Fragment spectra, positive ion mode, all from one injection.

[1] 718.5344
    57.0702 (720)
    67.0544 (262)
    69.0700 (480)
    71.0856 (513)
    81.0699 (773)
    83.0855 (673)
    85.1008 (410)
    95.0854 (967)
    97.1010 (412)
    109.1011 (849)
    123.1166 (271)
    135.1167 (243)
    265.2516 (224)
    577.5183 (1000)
Fragments are those of a phosphatidylethanolamine. Mass fits PE 34:1, C39H76NO8P, as [M+H]+. Sum composition; the individual chains are not resolved. Retention time: 6.6 min.
Peak formulas, by exact mass: m/z 57.0702 C4H9+; m/z 67.0544 C5H7+; m/z 69.0700 C5H9+; m/z 71.0856 C5H11+; m/z 81.0699 C6H9+; m/z 83.0855 C6H11+; m/z 85.1008 C6H13+; m/z 95.0854 C7H11+; m/z 97.1010 C7H13+; m/z 109.1011 C8H13+; m/z 123.1166 C9H15+; m/z 135.1167 C10H15+; m/z 265.2516 C18H33O+; m/z 577.5183 C37H69O4+ loss of C2H8NO4P

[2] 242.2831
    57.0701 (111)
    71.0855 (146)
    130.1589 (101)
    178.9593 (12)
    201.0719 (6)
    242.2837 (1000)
Composition C16H36N+; not identified further. Likely class: Organonitrogen compounds. Retention time: 5.6 min.
Peak formulas, by exact mass: m/z 57.0701 C4H9+ loss of C12H27N; m/z 71.0855 C5H11+ loss of C11H25N; m/z 130.1589 C8H20N+ loss of C8H16; m/z 242.2837 C16H36N+ (precursor)

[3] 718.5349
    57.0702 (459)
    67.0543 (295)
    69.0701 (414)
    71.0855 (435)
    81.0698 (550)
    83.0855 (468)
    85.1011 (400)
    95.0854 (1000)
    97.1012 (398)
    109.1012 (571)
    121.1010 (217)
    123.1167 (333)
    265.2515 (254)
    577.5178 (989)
phosphatidylethanolamine; PE 34:1; C39H76NO8P; [M+H]+. Retention time: 6.5 min.
Peak formulas, by exact mass: m/z 57.0702 C4H9+; m/z 67.0543 C5H7+; m/z 69.0701 C5H9+; m/z 71.0855 C5H11+; m/z 81.0698 C6H9+; m/z 83.0855 C6H11+; m/z 85.1011 C6H13+; m/z 95.0854 C7H11+; m/z 97.1012 C7H13+; m/z 109.1012 C8H13+; m/z 121.1010 C9H13+; m/z 123.1167 C9H15+; m/z 265.2515 C18H33O+; m/z 577.5178 C37H69O4+ loss of C2H8NO4P

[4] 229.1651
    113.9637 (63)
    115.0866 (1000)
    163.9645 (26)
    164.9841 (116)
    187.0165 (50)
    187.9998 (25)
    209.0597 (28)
Composition C10H21N4O2+; not identified further. Retention time: 6.4 min.
Peak formulas, by exact mass: m/z 115.0866 C5H11N2O+ loss of C5H10N2O

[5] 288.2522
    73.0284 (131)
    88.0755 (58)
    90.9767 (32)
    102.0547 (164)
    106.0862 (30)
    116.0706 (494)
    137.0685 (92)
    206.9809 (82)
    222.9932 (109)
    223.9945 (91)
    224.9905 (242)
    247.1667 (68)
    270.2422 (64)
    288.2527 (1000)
C16H34NO3+; most likely C16H33NO3 as [M+H]+. No structure assigned. Likely class: Carboxylic acids and derivatives. Retention time: 5.6 min.
Possible structures for C16H33NO3 [M+H]+ (probability): 2-(dodecylamino)-3-hydroxybutanoic acid, CCCCCCCCCCCCNC(C(=O)O)C(C)O, p=0.11; Lauryl diethanolamide, CCCCCCCCCCCC(=O)N(CCO)CCO, p=0.08; none of these, p=0.81
Peak formulas, by exact mass: m/z 73.0284 C3H5O2+; m/z 88.0755 C4H10NO+; m/z 102.0547 C4H8NO2+ loss of C12H26O; m/z 106.0862 C4H12NO2+ loss of C12H22O; m/z 116.0706 C5H10NO2+ loss of C11H24O; m/z 270.2422 C16H32NO2+ loss of H2O; m/z 288.2527 C16H34NO3+ (precursor)

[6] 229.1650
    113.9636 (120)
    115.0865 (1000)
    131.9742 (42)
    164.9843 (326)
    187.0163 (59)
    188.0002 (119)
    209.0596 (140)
Composition C10H21N4O2+; not identified further. Retention time: 5.7 min.
Peak formulas, by exact mass: m/z 115.0865 C5H11N2O+ loss of C5H10N2O

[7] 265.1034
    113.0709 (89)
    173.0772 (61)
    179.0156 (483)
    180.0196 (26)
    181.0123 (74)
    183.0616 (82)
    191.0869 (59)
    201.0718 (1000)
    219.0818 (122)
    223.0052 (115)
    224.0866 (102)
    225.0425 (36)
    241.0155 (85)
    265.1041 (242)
No confident match or formula. Retention time: 5.7 min.

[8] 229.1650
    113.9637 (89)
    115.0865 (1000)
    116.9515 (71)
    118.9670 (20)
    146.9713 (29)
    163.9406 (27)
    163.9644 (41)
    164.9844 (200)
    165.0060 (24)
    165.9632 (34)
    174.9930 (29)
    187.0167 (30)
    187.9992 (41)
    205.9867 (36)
Composition C10H21N4O2+; not identified further. Retention time: 6.6 min.
Peak formulas, by exact mass: m/z 115.0865 C5H11N2O+ loss of C5H10N2O

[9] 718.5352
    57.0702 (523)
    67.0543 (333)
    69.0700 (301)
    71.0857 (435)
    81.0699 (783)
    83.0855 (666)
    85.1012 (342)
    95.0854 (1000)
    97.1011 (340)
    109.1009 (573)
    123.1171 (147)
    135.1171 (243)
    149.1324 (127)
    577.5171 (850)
Composition C39H77NO8P+; not identified further. Likely class: Glycerophospholipids. Retention time: 6.4 min.
Peak formulas, by exact mass: m/z 57.0702 C4H9+; m/z 67.0543 C5H7+; m/z 69.0700 C5H9+; m/z 71.0857 C5H11+; m/z 81.0699 C6H9+; m/z 83.0855 C6H11+; m/z 85.1012 C6H13+; m/z 95.0854 C7H11+; m/z 97.1011 C7H13+; m/z 109.1009 C8H13+; m/z 123.1171 C9H15+; m/z 135.1171 C10H15+; m/z 149.1324 C11H17+; m/z 577.5171 C37H69O4+ loss of C2H8NO4P

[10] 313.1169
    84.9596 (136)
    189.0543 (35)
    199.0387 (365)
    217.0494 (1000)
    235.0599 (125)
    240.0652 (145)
C17H17N2O4+ fits the precursor and fragments; [M+H]+ of C17H16N2O4. Structure not assigned. Retention time: 6.4 min.
Peak formulas, by exact mass: m/z 199.0387 C12H7O3+ loss of C5H10N2O; m/z 217.0494 C12H9O4+ loss of C5H8N2; m/z 240.0652 C14H10NO3+ loss of C3H7NO

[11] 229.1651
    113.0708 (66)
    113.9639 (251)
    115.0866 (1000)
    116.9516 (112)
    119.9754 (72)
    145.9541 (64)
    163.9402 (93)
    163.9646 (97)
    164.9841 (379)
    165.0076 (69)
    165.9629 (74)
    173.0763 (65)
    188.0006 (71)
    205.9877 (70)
Composition C10H21N4O2+; not identified further. Retention time: 6.5 min.
Peak formulas, by exact mass: m/z 113.0708 C5H9N2O+ loss of C5H12N2O; m/z 115.0866 C5H11N2O+ loss of C5H10N2O

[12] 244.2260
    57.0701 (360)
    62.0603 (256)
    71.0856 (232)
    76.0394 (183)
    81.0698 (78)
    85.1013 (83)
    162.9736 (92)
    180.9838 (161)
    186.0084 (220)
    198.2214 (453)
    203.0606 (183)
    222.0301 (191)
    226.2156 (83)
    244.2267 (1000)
NAE 12:0, C14H29NO2, [M+H]+; N-acylethanolamine by its class-specific fragments. The spectrum gives chain length, not branching or attachment site. Retention time: 5.6 min.
Peak formulas, by exact mass: m/z 57.0701 C4H9+ loss of C10H21NO2; m/z 62.0603 C2H8NO+ loss of C12H22O; m/z 71.0856 C5H11+ loss of C9H19NO2; m/z 76.0394 C2H6NO2+ loss of C12H24; m/z 81.0698 C6H9+ loss of C8H21NO2; m/z 85.1013 C6H13+ loss of C8H17NO2; m/z 198.2214 C13H28N+ loss of CH2O2; m/z 226.2156 C14H28NO+ loss of H2O; m/z 244.2267 C14H30NO2+ (precursor)

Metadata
Source given for the study: Mammalia
Instrument: Q Exactive
Study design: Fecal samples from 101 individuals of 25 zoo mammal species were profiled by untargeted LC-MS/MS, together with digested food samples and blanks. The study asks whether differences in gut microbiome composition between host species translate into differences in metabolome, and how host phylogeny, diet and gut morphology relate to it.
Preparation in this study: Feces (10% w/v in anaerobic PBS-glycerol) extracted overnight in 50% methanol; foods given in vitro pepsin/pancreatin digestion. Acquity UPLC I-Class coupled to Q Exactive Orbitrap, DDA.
Method: LC-MS/MS, Q Exactive, DDA
Dataset: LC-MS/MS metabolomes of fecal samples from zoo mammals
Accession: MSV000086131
